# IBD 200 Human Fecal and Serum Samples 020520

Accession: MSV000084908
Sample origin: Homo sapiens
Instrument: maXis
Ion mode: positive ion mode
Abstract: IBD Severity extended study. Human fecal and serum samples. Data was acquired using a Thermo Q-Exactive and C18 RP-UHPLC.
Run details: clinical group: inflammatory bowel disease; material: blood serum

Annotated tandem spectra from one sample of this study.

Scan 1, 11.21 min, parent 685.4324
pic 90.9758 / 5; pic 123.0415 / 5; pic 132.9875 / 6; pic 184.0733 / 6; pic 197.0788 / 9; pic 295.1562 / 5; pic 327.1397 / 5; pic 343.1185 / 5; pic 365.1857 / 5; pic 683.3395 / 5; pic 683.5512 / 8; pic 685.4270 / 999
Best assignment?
Not annotated.

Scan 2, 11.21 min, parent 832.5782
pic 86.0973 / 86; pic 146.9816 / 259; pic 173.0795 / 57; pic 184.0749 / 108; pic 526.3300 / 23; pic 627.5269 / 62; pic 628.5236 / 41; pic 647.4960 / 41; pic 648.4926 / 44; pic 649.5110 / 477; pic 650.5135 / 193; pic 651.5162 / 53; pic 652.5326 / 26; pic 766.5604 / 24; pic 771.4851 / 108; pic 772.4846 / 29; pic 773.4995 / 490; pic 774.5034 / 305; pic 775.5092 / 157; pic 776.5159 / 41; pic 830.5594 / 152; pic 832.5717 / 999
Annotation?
Unassigned.

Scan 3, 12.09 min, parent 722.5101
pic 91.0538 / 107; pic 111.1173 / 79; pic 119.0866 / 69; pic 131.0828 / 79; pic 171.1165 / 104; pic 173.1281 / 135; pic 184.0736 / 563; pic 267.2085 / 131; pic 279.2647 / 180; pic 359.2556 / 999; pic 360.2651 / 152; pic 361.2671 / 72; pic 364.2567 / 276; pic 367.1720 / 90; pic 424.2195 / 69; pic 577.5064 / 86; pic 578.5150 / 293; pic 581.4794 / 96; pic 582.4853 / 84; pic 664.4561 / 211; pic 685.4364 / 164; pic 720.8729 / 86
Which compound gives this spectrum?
Level 4: C41H73NO7P+.
Peak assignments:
111.1173: C8H15+
119.0866: C9H11+
664.4561: C38H65O7P+•

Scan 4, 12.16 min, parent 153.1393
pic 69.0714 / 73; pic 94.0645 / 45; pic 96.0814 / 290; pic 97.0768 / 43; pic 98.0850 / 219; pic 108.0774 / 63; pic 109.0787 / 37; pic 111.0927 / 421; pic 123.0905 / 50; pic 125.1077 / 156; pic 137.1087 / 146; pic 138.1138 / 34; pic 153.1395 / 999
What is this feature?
The ion is C9H17N2+. Confidence 1.00.
Peak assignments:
69.0714: C5H9+ (loss of C4H8N2)
96.0814: C6H10N+ (loss of C3H7N)
97.0768: C5H9N2+ (loss of C4H8)
111.0927: C6H11N2+ (loss of C3H6)
125.1077: C7H13N2+ (loss of C2H4)
137.1087: C8H13N2+ (loss of CH4)
153.1395: precursor
